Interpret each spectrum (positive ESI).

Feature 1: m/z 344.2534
72.080 100 C4H10N+
86.096 35 C5H12N+
95.925 3
119.957 7
183.028 4
185.166 29 C10H21N2O+ (loss of C7H13NO3)
228.067 8
ID: C17H34N3O4+; most likely C17H33N3O4 as [M+H]+. No structure assigned. Retention time: 742 s.

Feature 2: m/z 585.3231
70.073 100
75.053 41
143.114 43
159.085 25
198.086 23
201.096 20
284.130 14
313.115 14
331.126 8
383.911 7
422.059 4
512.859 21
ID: Unassigned. Retention time: 744 s.

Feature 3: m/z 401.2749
70.063 33
72.079 100 C4H10N+
72.896 5
86.095 91 C5H12N+
126.972 11
132.102 15 C6H14NO2+
151.065 22
171.112 41 C8H15N2O2+
185.165 18 C10H21N2O+
270.178 8 C13H24N3O3+ (loss of C6H13NO2)
271.157 4
ID: C19H37N4O5+; most likely C19H36N4O5 as [M+H]+. No structure assigned. Retention time: 768 s.

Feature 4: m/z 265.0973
151.058 6
167.054 3
206.084 28
207.084 4
219.103 3
219.173 3
219.823 1
232.045 1
235.084 6 C15H11N2O+ (loss of CH2O)
247.085 15 C16H11N2O+ (loss of H2O)
248.073 1
265.096 100 C16H13N2O2+ (precursor)
ID: C16H13N2O2+; most likely C16H12N2O2 as [M+H]+. No structure assigned. Retention time: 821 s.
Ranked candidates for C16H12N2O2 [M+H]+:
Perlolyrine, OCc1ccc(-c2nccc3c2[nH]c2ccccc23)o1: 40%
[2-(9H-pyrido[3,4-b]indol-1-yl)furan-3-yl]methanol, OCc1ccoc1-c1nccc2c1[nH]c1ccccc12: 27%
OCc1ccc(-c2nccc3[nH]c4ccccc4c23)o1: 8%
[1-(furan-3-yl)-9H-pyrido[3,4-b]indol-7-yl]methanol, OCc1ccc2c(c1)[nH]c1c(-c3ccoc3)nccc12: 3%
none of these: 22%

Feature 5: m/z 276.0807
144.059 1
155.057 3
170.083 3
172.064 2
182.069 1 C11H8N3+ (loss of C2H6O2S)
187.085 2
200.036 3
210.062 2
212.082 1
215.058 1
216.026 2
226.042 1
226.101 2
231.056 3 C12H11N2OS+ (loss of CH3NO)
232.059 1
242.036 7 C12H8N3OS+ (loss of CH6O)
243.037 1
244.051 38 C12H10N3OS+ (loss of CH4O)
244.795 2
249.068 1
258.064 11
276.080 100 C13H14N3O2S+ (precursor)
ID: [M+H]+ of C13H13N3O2S. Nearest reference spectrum Collismycin A, COc1cc(-c2ccccn2)nc(C=NO)c1SC; the fit is partial, so an isomer is as likely. Retention time: 827 s.

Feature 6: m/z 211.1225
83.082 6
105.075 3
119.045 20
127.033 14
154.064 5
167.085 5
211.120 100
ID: Not annotated. Retention time: 842 s.

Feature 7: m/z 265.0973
96.992 1
195.050 2
205.079 8
206.083 9
207.094 16
210.049 1
219.084 11
223.083 8
235.085 19 C15H11N2O+ (loss of CH2O)
237.104 8 C15H13N2O+ (loss of CO)
247.088 39 C16H11N2O+ (loss of H2O)
248.092 6
265.099 100 C16H13N2O2+ (precursor)
ID: C16H13N2O2+; most likely C16H12N2O2 as [M+H]+. No structure assigned. Retention time: 864 s.
Ranked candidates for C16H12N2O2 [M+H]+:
[2-(9H-pyrido[3,4-b]indol-1-yl)furan-3-yl]methanol, OCc1ccoc1-c1nccc2c1[nH]c1ccccc12: 21%
Perlolyrine, OCc1ccc(-c2nccc3c2[nH]c2ccccc23)o1: 21%
OCc1ccc(-c2nccc3[nH]c4ccccc4c23)o1: 6%
none of these: 52%

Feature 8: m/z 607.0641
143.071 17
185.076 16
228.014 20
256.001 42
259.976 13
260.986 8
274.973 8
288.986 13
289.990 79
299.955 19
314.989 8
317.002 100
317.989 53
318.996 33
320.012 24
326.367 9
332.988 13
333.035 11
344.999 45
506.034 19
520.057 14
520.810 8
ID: No confident match or formula. Retention time: 916 s.

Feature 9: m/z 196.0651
113.939 11
121.050 43 C5H5N4+ (loss of C2H5NS)
123.066 8 C5H7N4+ (loss of C2H3NS)
148.061 84 C6H6N5+ (loss of CH4S)
164.009 27
196.065 100 C7H10N5S+ (precursor)
ID: C7H10N5S+; most likely C7H9N5S as [M+H]+. No structure assigned. Retention time: 918 s.
Ranked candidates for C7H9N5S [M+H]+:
N-methyl-2-methylsulfanyl-7H-purin-6-amine, CNc1nc(SC)nc2nc[nH]c12: 37%
none of these: 63%

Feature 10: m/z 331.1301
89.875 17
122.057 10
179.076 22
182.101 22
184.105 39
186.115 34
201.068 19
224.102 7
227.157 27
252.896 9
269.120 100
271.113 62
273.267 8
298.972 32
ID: No confident match or formula. Retention time: 933 s.

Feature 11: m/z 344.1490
78.043 19
117.033 47 C8H5O+
119.044 14
128.106 8
145.026 100 C9H5O2+ (loss of C10H17NO3)
145.161 5
151.075 18 C9H11O2+ (loss of C10H11NO3)
177.054 62 C10H9O3+ (loss of C9H13NO2)
177.227 2
177.972 3
178.056 18
ID: Formula C19H21NO5, ion [M+H]+. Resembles n-feruloyl-3-methoxytyramine (COc1cc(C=CC(O)=NCCc2ccc(O)c(OC)c2)ccc1O) but not peak for peak; possibly an isomer. Retention time: 967 s.

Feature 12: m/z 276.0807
61.010 9
116.050 7
142.063 14
155.064 12
170.080 6
181.060 15
182.069 14
185.076 10
187.035 6
201.042 9
210.065 100 C12H8N3O+ (loss of CH6OS)
212.034 14
212.080 62 C12H10N3O+ (loss of CH4OS)
214.036 15
215.035 28
216.037 65
226.039 20
231.059 74 C12H11N2OS+ (loss of CH3NO)
242.039 56 C12H8N3OS+ (loss of CH6O)
243.043 97
244.051 70 C12H10N3OS+ (loss of CH4O)
258.073 56
ID: Formula C13H13N3O2S, ion [M+H]+. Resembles Collismycin A (COc1cc(-c2ccccn2)nc(C=NO)c1SC) but not peak for peak; possibly an isomer. Retention time: 983 s.

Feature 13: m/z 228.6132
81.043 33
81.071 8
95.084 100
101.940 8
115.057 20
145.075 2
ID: No annotation. Retention time: 1009 s.

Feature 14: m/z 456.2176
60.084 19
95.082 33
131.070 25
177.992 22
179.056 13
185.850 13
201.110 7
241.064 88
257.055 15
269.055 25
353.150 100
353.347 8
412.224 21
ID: Not annotated. Retention time: 1012 s.

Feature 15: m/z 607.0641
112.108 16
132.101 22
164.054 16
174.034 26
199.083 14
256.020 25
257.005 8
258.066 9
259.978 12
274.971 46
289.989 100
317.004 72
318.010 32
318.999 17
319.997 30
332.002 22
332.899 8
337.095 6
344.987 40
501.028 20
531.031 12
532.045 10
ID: Not annotated. Retention time: 1015 s.

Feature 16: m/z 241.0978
55.053 7 C4H7+ (loss of C10H6N2O2)
57.069 8
83.087 5
95.086 22
95.123 3
195.091 28 C13H11N2+ (loss of CH2O2)
221.783 2
223.087 100 C14H11N2O+ (loss of H2O)
ID: C14H13N2O2+; most likely C14H12N2O2 as [M+H]+. No structure assigned. Retention time: 1041 s.
Ranked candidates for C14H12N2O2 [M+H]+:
CC(O)C(=O)c1nccc2c1[nH]c1ccccc12 (in silico): 12%
none of these: 88%

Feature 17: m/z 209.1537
55.054 37 C4H7+ (loss of C9H14O2)
67.054 10 C5H7+ (loss of C8H14O2)
69.070 69 C5H9+ (loss of C8H12O2)
71.086 44 C5H11+ (loss of C8H10O2)
79.053 18 C6H7+ (loss of C7H14O2)
81.070 100 C6H9+ (loss of C7H12O2)
95.048 19 C6H7O+ (loss of C7H14O)
97.064 5 C6H9O+ (loss of C7H12O)
97.103 22 C7H13+ (loss of C6H8O2)
103.054 21 C8H7+ (loss of C5H14O2)
107.089 13
109.062 22
121.063 33 C8H9O+ (loss of C5H12O)
123.115 72 C9H15+ (loss of C4H6O2)
131.084 14 C10H11+ (loss of C3H10O2)
133.100 7 C10H13+ (loss of C3H8O2)
135.078 8
135.114 21
145.106 7
145.984 4
163.108 6
ID: The ion is C13H21O2+. Retention time: 1079 s.

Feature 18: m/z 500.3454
86.097 100 C5H12N+
157.137 20
185.128 29 C9H17N2O2+
199.176 7
203.145 5
225.188 3
227.174 4 C12H23N2O2+
253.199 4
256.162 4 C7H22N5O5+
273.067 4
274.070 3
298.212 13 C15H28N3O3+
ID: C24H46N5O6+; most likely C24H45N5O6 as [M+H]+. No structure assigned. Retention time: 1098 s.

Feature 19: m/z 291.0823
156.064 6 C7H10NO3+ (loss of C7H5NS)
161.024 3
201.046 22
204.049 2
215.025 6 C11H7N2OS+ (loss of C3H8O2)
216.034 86
231.058 100 C12H11N2OS+ (loss of C2H4O2)
244.054 7
245.057 21
259.053 10 C13H11N2O2S+ (loss of CH4O)
291.080 4 C14H15N2O3S+ (precursor)
ID: C14H15N2O3S+; most likely C14H14N2O3S as [M+H]+. No structure assigned. Retention time: 1121 s.

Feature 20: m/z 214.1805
55.054 19 C4H7+ (loss of C8H17NO2)
57.068 17 C4H9+ (loss of C8H15NO2)
69.068 14 C5H9+ (loss of C7H15NO2)
79.053 3
81.067 20
83.080 14
93.065 10
95.085 100 C7H11+ (loss of C5H13NO2)
97.064 18 C6H9O+ (loss of C6H15NO)
99.079 29 C6H11O+ (loss of C6H13NO)
109.059 14
109.102 10 C8H13+ (loss of C4H11NO2)
135.067 24
137.133 7 C10H17+ (loss of C2H7NO2)
179.140 18
187.087 4
197.087 16
ID: The ion is C12H24NO2+. Retention time: 1130 s.

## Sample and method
Species: Nocardia sp.
MS platform: 6530A Q-TOF LC/MS
Preparation in this study: Bacterial extracts at 300 ng/uL, 2 uL injection, reverse phase C18 LC, positive electrospray ionization on an Agilent 6530A Q-TOF.
Strain: CC227C
Latitude and longitude as deposited: 26.59 N, 102.03 W
Project: Mexican Actinobacterial Isolates
